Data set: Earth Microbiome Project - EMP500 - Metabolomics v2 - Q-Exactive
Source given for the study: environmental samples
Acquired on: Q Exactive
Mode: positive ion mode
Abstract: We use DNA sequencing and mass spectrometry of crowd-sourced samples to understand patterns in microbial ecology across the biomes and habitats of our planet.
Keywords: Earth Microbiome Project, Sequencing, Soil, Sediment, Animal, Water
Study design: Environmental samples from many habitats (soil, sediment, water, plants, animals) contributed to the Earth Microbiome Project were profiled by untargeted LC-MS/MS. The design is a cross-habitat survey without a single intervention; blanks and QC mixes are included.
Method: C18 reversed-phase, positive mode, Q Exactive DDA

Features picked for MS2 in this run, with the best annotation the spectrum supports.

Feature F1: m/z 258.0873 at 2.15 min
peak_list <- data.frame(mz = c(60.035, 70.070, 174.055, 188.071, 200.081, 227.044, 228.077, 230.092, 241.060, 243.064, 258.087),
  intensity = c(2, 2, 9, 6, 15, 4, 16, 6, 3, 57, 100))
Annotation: Ion C13H12N3O3+, likely [M+H]+ of C13H11N3O3; structure open. Confidence 0.88.
Peaks: 174.055 = C10H8NO2+ | 188.071 = C11H10NO2+ | 200.081 = C11H10N3O+ | 228.077 = C12H10N3O2+ | 230.092 = C12H12N3O2+ | 241.060 = C13H9N2O3+ | 243.064 = C12H9N3O3+• | 258.087 = precursor

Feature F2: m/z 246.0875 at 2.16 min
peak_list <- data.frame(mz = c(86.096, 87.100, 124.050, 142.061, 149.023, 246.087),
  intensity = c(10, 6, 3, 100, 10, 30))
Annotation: Composition C12H12N3O3+; not identified further. This ion alone may not settle the call. Confidence 0.91.
Peaks: 142.061 = C5H8N3O2+ | 149.023 = C8H5O3+ | 246.087 = precursor

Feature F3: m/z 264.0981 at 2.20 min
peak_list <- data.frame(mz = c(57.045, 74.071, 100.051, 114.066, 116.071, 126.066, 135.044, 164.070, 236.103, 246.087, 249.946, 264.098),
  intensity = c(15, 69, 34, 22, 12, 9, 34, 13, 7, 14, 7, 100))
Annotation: Composition C12H14N3O4+; not identified further. Confidence 0.95.
Peaks: 57.045 = C2H5N2+ | 100.051 = C3H6N3O+ | 114.066 = C4H8N3O+ | 116.071 = C5H10NO2+ | 126.066 = C5H8N3O+ | 135.044 = C8H7O2+ | 164.070 = C9H10NO2+ | 236.103 = C11H14N3O3+ | 246.087 = C12H12N3O3+ | 264.098 = precursor

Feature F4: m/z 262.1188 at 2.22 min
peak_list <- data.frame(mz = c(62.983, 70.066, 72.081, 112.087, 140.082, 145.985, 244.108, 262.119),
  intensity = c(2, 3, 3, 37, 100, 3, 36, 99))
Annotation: Composition C13H16N3O3+; not identified further. Confidence 0.95.
Peaks: 112.087 = C5H10N3+ | 140.082 = C6H10N3O+ | 244.108 = C13H14N3O2+ | 262.119 = precursor

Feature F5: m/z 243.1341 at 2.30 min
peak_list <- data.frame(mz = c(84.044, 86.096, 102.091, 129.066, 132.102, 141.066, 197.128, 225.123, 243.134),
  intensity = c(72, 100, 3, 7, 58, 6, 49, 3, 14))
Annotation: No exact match. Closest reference: Pyroglutamylvaline, CC(C)C(NC(=O)C1CCC(=O)N1)C(=O)O ([M+H]+ 229.1183), shifted by +14.0157 (+CH2). So [M+H]+ of C11H18N2O4. Most simply one more CH2 (methylated form or homolog), position undetermined. The scaffold is a hypothesis.
Peaks: 84.044 = C4H6NO+ | 86.096 = C5H12N+ | 129.066 = C5H9N2O2+ | 132.102 = C6H14NO2+ | 197.128 = C10H17N2O2+ | 225.123 = C11H17N2O3+ | 243.134 = precursor

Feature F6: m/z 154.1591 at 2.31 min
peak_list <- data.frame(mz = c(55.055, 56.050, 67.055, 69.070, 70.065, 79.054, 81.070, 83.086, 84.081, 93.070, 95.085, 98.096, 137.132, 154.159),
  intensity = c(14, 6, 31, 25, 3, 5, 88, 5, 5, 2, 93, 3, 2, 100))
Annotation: Composition C10H20N+; not identified further. Confidence 1.00.
Peaks: 55.055 = C4H7+ | 56.050 = C3H6N+ | 67.055 = C5H7+ | 69.070 = C5H9+ | 79.054 = C6H7+ | 81.070 = C6H9+ | 83.086 = C6H11+ | 84.081 = C5H10N+ | 95.085 = C7H11+ | 154.159 = precursor

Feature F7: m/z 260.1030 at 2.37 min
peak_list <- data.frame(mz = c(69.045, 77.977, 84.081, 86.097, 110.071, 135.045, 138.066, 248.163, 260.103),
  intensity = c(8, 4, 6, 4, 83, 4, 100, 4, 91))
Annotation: Best ion formula, uncertain: C13H14N3O3+. Confidence 0.68.
Peaks: 69.045 = C3H5N2+ | 84.081 = C5H10N+ | 110.071 = C5H8N3+ | 135.045 = C8H7O2+ | 138.066 = C6H8N3O+ | 260.103 = precursor

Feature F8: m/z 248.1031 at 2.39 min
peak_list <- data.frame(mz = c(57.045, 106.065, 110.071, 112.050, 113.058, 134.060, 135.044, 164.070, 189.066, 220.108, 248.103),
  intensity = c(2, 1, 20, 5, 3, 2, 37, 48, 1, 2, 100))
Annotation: Ion C12H14N3O3+, likely [M+H]+ of C12H13N3O3; structure open. Confidence 0.97.
Peaks: 110.071 = C5H8N3+ | 112.050 = C4H6N3O+ | 135.044 = C8H7O2+ | 164.070 = C9H10NO2+ | 220.108 = C11H14N3O2+ | 248.103 = precursor

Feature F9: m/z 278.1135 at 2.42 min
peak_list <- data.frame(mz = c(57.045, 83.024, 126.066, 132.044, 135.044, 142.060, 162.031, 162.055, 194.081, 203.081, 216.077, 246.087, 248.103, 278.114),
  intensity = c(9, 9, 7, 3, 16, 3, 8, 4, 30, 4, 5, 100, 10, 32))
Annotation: Ion C13H16N3O4+, likely [M+H]+ of C13H15N3O4; structure open. Confidence 0.95.
Peaks: 57.045 = C2H5N2+ | 83.024 = C3H3N2O+ | 126.066 = C5H8N3O+ | 135.044 = C8H7O2+ | 162.055 = C9H8NO2+ | 194.081 = C10H12NO3+ | 216.077 = C11H10N3O2+ | 246.087 = C12H12N3O3+ | 248.103 = C12H14N3O3+ | 278.114 = precursor

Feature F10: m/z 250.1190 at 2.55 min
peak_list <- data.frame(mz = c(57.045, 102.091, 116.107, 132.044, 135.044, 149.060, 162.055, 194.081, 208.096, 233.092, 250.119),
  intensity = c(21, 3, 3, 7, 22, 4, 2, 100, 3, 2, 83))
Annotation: Formula only (level 4): ion C12H16N3O3+; adduct uncertain.
Peaks: 57.045 = C2H5N2+ | 132.044 = C8H6NO+ | 135.044 = C8H7O2+ | 149.060 = C9H9O2+ | 194.081 = C10H12NO3+ | 250.119 = precursor

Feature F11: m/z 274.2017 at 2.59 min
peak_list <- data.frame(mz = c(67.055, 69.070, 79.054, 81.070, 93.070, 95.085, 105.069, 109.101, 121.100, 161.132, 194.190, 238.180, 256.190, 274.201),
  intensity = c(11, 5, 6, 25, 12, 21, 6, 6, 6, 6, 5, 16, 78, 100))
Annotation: Ion C14H28NO4+, likely [M+H]+ of C14H27NO4; structure open. Confidence 0.80.
Peaks: 67.055 = C5H7+ | 69.070 = C5H9+ | 79.054 = C6H7+ | 81.070 = C6H9+ | 93.070 = C7H9+ | 95.085 = C7H11+ | 105.069 = C8H9+ | 109.101 = C8H13+ | 161.132 = C12H17+ | 194.190 = C13H24N+ | 238.180 = C14H24NO2+ | 256.190 = C14H26NO3+ | 274.201 = precursor

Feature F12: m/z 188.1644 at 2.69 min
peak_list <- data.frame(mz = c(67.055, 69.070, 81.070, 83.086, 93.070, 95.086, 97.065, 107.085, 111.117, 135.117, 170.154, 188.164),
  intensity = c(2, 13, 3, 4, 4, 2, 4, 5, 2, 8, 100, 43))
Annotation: Composition C10H22NO2+; not identified further. Confidence 1.00.
Peaks: 69.070 = C5H9+ | 83.086 = C6H11+ | 93.070 = C7H9+ | 107.085 = C8H11+ | 135.117 = C10H15+ | 170.154 = C10H20NO+ | 188.164 = precursor

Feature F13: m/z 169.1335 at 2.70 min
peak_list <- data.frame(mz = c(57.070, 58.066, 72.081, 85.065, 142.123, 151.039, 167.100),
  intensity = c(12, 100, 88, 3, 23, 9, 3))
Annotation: Ion C9H17N2O+, likely [M+H]+ of C9H16N2O; structure open. Confidence 0.95.
Peaks: 57.070 = C4H9+ | 58.066 = C3H8N+ | 72.081 = C4H10N+ | 142.123 = C8H16NO+

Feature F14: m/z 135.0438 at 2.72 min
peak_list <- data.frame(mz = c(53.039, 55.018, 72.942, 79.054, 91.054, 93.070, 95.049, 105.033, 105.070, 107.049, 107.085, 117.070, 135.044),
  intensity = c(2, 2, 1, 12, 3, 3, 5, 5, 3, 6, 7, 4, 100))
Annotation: Composition C8H7O2+; not identified further. Confidence 1.00.
Peaks: 53.039 = C4H5+ | 55.018 = C3H3O+ | 79.054 = C6H7+ | 91.054 = C7H7+ | 105.033 = C7H5O+ | 107.049 = C7H7O+ | 135.044 = precursor

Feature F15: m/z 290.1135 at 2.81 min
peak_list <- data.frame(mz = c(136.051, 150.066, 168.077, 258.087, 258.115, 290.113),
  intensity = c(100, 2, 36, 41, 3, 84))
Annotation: Ion C14H16N3O4+, likely [M+H]+ of C14H15N3O4; structure open. Confidence 0.85.
Peaks: 136.051 = C6H6N3O+ | 168.077 = C7H10N3O2+ | 258.087 = C13H12N3O3+ | 290.113 = precursor

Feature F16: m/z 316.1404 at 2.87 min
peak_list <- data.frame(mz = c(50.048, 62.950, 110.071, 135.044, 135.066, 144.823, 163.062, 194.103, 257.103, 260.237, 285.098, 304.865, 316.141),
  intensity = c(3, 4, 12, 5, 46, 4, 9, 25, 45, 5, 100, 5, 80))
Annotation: Composition C15H18N5O3+; not identified further. Confidence 0.98.
Peaks: 110.071 = C5H8N3+ | 135.044 = C8H7O2+ | 135.066 = C6H7N4+ | 163.062 = C7H7N4O+ | 194.103 = C8H12N5O+ | 257.103 = C13H13N4O2+ | 285.098 = C14H13N4O3+ | 316.141 = precursor

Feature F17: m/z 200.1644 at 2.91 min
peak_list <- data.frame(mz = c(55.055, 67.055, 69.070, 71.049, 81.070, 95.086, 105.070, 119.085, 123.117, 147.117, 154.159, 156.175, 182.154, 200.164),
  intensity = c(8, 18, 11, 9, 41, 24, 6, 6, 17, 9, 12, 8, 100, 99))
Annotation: Ion C11H22NO2+, likely [M+H]+ of C11H21NO2; structure open. Confidence 0.75.
Chance of each structure: 11-iminoundecanoic acid, N=CCCCCCCCCCC(=O)O as [M+H]+ (0.25) | 11-amino-10-hydroxyundecanoic acid, NCC(O)CCCCCCCCC(=O)O as [M+H-H2O]+ (0.08) | none of these (0.67)
Peaks: 55.055 = C4H7+ | 67.055 = C5H7+ | 69.070 = C5H9+ | 71.049 = C4H7O+ | 81.070 = C6H9+ | 95.086 = C7H11+ | 105.070 = C8H9+ | 119.085 = C9H11+ | 123.117 = C9H15+ | 147.117 = C11H15+ | 154.159 = C10H20N+ | 156.175 = C10H22N+ | 182.154 = C11H20NO+ | 200.164 = precursor

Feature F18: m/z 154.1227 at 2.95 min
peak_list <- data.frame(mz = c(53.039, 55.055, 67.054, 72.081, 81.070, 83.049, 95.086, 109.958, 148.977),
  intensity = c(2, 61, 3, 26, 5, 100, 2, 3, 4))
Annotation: Composition C9H16NO+; not identified further. Confidence 1.00.
Peaks: 55.055 = C4H7+ | 72.081 = C4H10N+ | 81.070 = C6H9+ | 83.049 = C5H7O+

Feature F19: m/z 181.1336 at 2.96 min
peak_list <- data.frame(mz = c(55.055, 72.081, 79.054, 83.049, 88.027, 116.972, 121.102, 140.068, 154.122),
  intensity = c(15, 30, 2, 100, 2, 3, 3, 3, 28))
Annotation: Composition C10H17N2O+; not identified further. Confidence 1.00.
Peaks: 55.055 = C4H7+ | 72.081 = C4H10N+ | 83.049 = C5H7O+ | 154.122 = C9H16NO+

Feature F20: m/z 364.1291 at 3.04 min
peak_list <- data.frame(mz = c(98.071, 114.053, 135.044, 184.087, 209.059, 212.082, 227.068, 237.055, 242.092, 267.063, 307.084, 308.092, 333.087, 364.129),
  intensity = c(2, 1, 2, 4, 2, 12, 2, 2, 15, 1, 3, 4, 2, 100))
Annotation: Composition C20H18N3O4+; not identified further. Class: Benzodioxoles. Confidence 1.00.
Peaks: 98.071 = C4H8N3+ | 135.044 = C8H7O2+ | 184.087 = C11H10N3+ | 209.059 = C14H9O2+ | 212.082 = C12H10N3O+ | 227.068 = C12H9N3O2+• | 237.055 = C15H9O3+ | 242.092 = C13H12N3O2+ | 307.084 = C18H13NO4+• | 308.092 = C18H14NO4+ | 333.087 = C19H13N2O4+ | 364.129 = precursor

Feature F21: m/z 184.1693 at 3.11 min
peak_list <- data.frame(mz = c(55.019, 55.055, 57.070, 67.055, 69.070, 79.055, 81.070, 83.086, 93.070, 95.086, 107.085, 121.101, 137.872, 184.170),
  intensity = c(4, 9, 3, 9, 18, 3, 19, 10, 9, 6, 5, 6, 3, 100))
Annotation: Composition C11H22NO+; not identified further. Confidence 1.00.
Peaks: 55.019 = C3H3O+ | 55.055 = C4H7+ | 57.070 = C4H9+ | 67.055 = C5H7+ | 69.070 = C5H9+ | 79.055 = C6H7+ | 81.070 = C6H9+ | 83.086 = C6H11+ | 93.070 = C7H9+ | 95.086 = C7H11+ | 107.085 = C8H11+ | 184.170 = precursor

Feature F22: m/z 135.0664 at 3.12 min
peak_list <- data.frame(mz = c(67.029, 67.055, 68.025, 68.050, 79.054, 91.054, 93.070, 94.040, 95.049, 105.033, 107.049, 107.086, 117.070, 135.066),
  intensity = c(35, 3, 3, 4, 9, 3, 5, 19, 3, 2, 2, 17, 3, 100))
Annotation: Composition C6H7N4+; not identified further. Confidence 1.00.
Peaks: 67.029 = C3H3N2+ | 68.050 = C4H6N+ | 94.040 = C4H4N3+ | 135.066 = precursor

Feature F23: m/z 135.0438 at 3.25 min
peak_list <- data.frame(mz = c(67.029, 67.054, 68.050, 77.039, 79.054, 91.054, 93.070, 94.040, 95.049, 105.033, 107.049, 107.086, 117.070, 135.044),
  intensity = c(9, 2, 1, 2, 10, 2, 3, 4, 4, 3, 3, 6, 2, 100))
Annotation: Composition C8H7O2+; not identified further. Confidence 0.93.
Chance of each structure for C8H8O3 [M+H-H2O]+: Piperonyl alcohol, OCc1ccc2c(c1)OCO2 (0.11) | none of these (0.89)
Peaks: 77.039 = C6H5+ | 79.054 = C6H7+ | 91.054 = C7H7+ | 105.033 = C7H5O+ | 107.049 = C7H7O+ | 135.044 = precursor

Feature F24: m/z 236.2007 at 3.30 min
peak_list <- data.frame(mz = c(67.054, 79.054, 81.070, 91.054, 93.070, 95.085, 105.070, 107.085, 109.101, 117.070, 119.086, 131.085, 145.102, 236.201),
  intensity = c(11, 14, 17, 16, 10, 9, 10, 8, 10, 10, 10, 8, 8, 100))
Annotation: Composition C15H26NO+; not identified further. Confidence 0.99.
Peaks: 67.054 = C5H7+ | 79.054 = C6H7+ | 81.070 = C6H9+ | 91.054 = C7H7+ | 93.070 = C7H9+ | 95.085 = C7H11+ | 105.070 = C8H9+ | 107.085 = C8H11+ | 109.101 = C8H13+ | 117.070 = C9H9+ | 119.086 = C9H11+ | 236.201 = precursor

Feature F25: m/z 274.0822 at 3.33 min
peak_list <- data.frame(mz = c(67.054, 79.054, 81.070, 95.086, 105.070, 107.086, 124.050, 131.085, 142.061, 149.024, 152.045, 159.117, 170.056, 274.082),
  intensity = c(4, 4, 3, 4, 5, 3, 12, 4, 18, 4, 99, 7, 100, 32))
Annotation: Ion C13H12N3O4+, likely [M+H]+ of C13H11N3O4; structure open. Class: Benzodioxoles. Confidence 0.97.
Peaks: 105.070 = C8H9+ | 124.050 = C5H6N3O+ | 131.085 = C10H11+ | 142.061 = C5H8N3O2+ | 152.045 = C6H6N3O2+ | 170.056 = C6H8N3O3+ | 274.082 = precursor

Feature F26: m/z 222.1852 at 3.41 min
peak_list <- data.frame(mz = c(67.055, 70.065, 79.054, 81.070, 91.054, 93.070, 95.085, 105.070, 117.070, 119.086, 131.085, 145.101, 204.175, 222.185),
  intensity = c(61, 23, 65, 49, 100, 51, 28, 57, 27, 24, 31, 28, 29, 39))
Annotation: Composition C14H24NO+; not identified further. Confidence 0.99.
Peaks: 67.055 = C5H7+ | 70.065 = C4H8N+ | 79.054 = C6H7+ | 81.070 = C6H9+ | 91.054 = C7H7+ | 93.070 = C7H9+ | 95.085 = C7H11+ | 105.070 = C8H9+ | 117.070 = C9H9+ | 119.086 = C9H11+ | 145.101 = C11H13+ | 204.175 = C14H22N+ | 222.185 = precursor

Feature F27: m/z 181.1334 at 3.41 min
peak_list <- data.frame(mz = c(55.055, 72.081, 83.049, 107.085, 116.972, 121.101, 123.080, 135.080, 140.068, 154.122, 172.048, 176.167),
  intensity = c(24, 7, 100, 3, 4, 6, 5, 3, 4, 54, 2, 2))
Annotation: Composition C10H17N2O+; not identified further. Confidence 1.00.
Peaks: 55.055 = C4H7+ | 72.081 = C4H10N+ | 83.049 = C5H7O+ | 123.080 = C8H11O+ | 154.122 = C9H16NO+

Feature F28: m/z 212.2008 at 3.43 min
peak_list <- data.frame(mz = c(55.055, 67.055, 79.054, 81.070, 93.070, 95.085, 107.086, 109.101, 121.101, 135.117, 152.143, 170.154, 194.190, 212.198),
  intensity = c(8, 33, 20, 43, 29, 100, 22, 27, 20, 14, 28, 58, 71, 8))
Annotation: Composition C13H26NO+; not identified further. Confidence 1.00.
Peaks: 55.055 = C4H7+ | 67.055 = C5H7+ | 79.054 = C6H7+ | 81.070 = C6H9+ | 93.070 = C7H9+ | 95.085 = C7H11+ | 107.086 = C8H11+ | 109.101 = C8H13+ | 135.117 = C10H15+ | 152.143 = C10H18N+ | 170.154 = C10H20NO+ | 194.190 = C13H24N+

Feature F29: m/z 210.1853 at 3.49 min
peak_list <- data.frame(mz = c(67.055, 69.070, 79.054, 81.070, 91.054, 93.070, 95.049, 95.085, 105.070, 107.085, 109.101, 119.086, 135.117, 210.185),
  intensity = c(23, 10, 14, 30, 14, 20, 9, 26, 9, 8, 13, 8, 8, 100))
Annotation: Ion C13H24NO+, likely [M+H]+ of C13H23NO; structure open. Confidence 0.78.
Peaks: 67.055 = C5H7+ | 69.070 = C5H9+ | 79.054 = C6H7+ | 81.070 = C6H9+ | 91.054 = C7H7+ | 93.070 = C7H9+ | 95.049 = C6H7O+ | 95.085 = C7H11+ | 105.070 = C8H9+ | 107.085 = C8H11+ | 109.101 = C8H13+ | 135.117 = C10H15+ | 210.185 = precursor

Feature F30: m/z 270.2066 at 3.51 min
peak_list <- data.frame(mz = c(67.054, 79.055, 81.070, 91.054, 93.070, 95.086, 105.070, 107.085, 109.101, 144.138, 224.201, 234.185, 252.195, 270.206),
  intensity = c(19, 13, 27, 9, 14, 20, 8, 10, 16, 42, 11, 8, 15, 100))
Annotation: Composition C15H28NO3+; not identified further. Confidence 1.00.
Peaks: 67.054 = C5H7+ | 79.055 = C6H7+ | 81.070 = C6H9+ | 91.054 = C7H7+ | 93.070 = C7H9+ | 95.086 = C7H11+ | 105.070 = C8H9+ | 107.085 = C8H11+ | 109.101 = C8H13+ | 144.138 = C8H18NO+ | 224.201 = C14H26NO+ | 234.185 = C15H24NO+ | 252.195 = C15H26NO2+ | 270.206 = precursor

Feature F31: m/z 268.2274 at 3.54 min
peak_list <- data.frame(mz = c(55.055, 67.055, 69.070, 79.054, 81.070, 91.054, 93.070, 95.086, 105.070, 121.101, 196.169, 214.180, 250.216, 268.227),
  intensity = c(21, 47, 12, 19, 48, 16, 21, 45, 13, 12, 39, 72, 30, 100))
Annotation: Composition C16H30NO2+; not identified further. Confidence 0.99.
Peaks: 55.055 = C4H7+ | 67.055 = C5H7+ | 69.070 = C5H9+ | 79.054 = C6H7+ | 81.070 = C6H9+ | 91.054 = C7H7+ | 93.070 = C7H9+ | 95.086 = C7H11+ | 105.070 = C8H9+ | 196.169 = C12H22NO+ | 214.180 = C12H24NO2+ | 250.216 = C16H28NO+ | 268.227 = precursor

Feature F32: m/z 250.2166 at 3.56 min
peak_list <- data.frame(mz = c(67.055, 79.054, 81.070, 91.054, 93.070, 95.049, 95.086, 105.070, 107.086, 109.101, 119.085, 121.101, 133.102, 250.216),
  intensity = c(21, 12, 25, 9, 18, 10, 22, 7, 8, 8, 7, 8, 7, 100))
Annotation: Composition C16H28NO+; not identified further. Confidence 0.97.
Peaks: 67.055 = C5H7+ | 79.054 = C6H7+ | 81.070 = C6H9+ | 91.054 = C7H7+ | 93.070 = C7H9+ | 95.049 = C6H7O+ | 95.086 = C7H11+ | 105.070 = C8H9+ | 107.086 = C8H11+ | 109.101 = C8H13+ | 119.085 = C9H11+ | 133.102 = C10H13+ | 250.216 = precursor

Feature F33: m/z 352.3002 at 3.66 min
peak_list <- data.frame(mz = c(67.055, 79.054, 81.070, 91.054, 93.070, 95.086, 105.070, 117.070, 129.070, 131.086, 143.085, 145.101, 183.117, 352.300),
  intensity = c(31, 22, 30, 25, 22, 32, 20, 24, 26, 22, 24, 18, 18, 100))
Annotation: Level 4: C25H38N+.
Peaks: 67.055 = C5H7+ | 79.054 = C6H7+ | 81.070 = C6H9+ | 91.054 = C7H7+ | 93.070 = C7H9+ | 95.086 = C7H11+ | 105.070 = C8H9+ | 117.070 = C9H9+ | 129.070 = C10H9+ | 131.086 = C10H11+ | 143.085 = C11H11+ | 145.101 = C11H13+ | 183.117 = C14H15+ | 352.300 = precursor
